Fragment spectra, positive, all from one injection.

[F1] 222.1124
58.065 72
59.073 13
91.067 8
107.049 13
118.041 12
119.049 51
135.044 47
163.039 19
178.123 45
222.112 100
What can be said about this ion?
Composition C12H16NO3+; not identified further. Eluted at 6.3 min.
Peak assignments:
- m/z 58.065 C3H8N+
- m/z 107.049 C7H7O+
- m/z 118.041 C8H6O+•
- m/z 119.049 C8H7O+
- m/z 135.044 C8H7O2+
- m/z 163.039 C9H7O3+
- m/z 178.123 C11H16NO+
- m/z 222.112 C12H16NO3+ (precursor)

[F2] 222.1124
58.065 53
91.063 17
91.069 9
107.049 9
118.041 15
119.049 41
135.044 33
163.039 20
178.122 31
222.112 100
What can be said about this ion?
Composition C12H16NO3+; not identified further. Eluted at 6.3 min.
Peak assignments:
- m/z 58.065 C3H8N+
- m/z 107.049 C7H7O+
- m/z 118.041 C8H6O+•
- m/z 119.049 C8H7O+
- m/z 135.044 C8H7O2+
- m/z 163.039 C9H7O3+
- m/z 178.122 C11H16NO+
- m/z 222.112 C12H16NO3+ (precursor)

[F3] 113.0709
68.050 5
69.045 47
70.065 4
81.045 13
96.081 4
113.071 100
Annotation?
C5H9N2O+; most likely C5H8N2O as [M+H]+. No structure assigned. Class: Azoles. Eluted at 6.3 min.
Peak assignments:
- m/z 68.050 C4H6N+
- m/z 69.045 C3H5N2+
- m/z 70.065 C4H8N+
- m/z 81.045 C4H5N2+
- m/z 113.071 C5H9N2O+ (precursor)
Chance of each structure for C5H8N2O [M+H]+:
- 0.39 OCCn1ccnc1
- 0.15 2-pyrazol-1-ylethanol, OCCn1cccn1
- 0.46 something else

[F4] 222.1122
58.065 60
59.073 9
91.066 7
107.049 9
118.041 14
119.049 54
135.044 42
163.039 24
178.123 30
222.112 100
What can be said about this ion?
Composition C12H16NO3+; not identified further. Eluted at 6.4 min.
Peak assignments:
- m/z 58.065 C3H8N+
- m/z 107.049 C7H7O+
- m/z 118.041 C8H6O+•
- m/z 119.049 C8H7O+
- m/z 135.044 C8H7O2+
- m/z 163.039 C9H7O3+
- m/z 178.123 C11H16NO+
- m/z 222.112 C12H16NO3+ (precursor)

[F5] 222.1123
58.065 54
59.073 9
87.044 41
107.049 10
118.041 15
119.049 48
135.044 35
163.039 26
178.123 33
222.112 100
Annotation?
Composition C12H16NO3+; not identified further. Eluted at 6.5 min.
Peak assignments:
- m/z 58.065 C3H8N+
- m/z 87.044 C4H7O2+
- m/z 107.049 C7H7O+
- m/z 118.041 C8H6O+•
- m/z 119.049 C8H7O+
- m/z 135.044 C8H7O2+
- m/z 163.039 C9H7O3+
- m/z 178.123 C11H16NO+
- m/z 222.112 C12H16NO3+ (precursor)

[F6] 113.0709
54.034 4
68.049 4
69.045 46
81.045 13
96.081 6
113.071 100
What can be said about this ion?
C5H9N2O+; most likely C5H8N2O as [M+H]+. No structure assigned. Class: Azoles. Eluted at 6.5 min.
Peak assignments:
- m/z 54.034 C3H4N+
- m/z 68.049 C4H6N+
- m/z 69.045 C3H5N2+
- m/z 81.045 C4H5N2+
- m/z 113.071 C5H9N2O+ (precursor)
Chance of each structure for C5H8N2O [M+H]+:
- 0.39 OCCn1ccnc1
- 0.15 2-pyrazol-1-ylethanol, OCCn1cccn1
- 0.46 something else

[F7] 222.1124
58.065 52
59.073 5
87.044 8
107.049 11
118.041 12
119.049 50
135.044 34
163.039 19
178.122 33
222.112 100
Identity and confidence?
Composition C12H16NO3+; not identified further. Eluted at 6.5 min.
Peak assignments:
- m/z 58.065 C3H8N+
- m/z 87.044 C4H7O2+
- m/z 107.049 C7H7O+
- m/z 118.041 C8H6O+•
- m/z 119.049 C8H7O+
- m/z 135.044 C8H7O2+
- m/z 163.039 C9H7O3+
- m/z 178.122 C11H16NO+
- m/z 222.112 C12H16NO3+ (precursor)

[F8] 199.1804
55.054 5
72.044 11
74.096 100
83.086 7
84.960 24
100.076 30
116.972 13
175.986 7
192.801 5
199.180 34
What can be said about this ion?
C11H23N2O+; most likely C11H22N2O as [M+H]+. No structure assigned. Eluted at 6.6 min.
Peak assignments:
- m/z 55.054 C4H7+
- m/z 72.044 C3H6NO+
- m/z 74.096 C4H12N+
- m/z 83.086 C6H11+
- m/z 100.076 C5H10NO+
- m/z 199.180 C11H23N2O+ (precursor)
Chance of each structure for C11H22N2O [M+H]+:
- 0.20 3-cyclohexyl-1,1-diethylurea, CCN(CC)C(=O)NC1CCCCC1
- 0.80 something else

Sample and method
MS platform: Q Exactive
Run type: blank
Title: BAAT knockout mouse metabolome
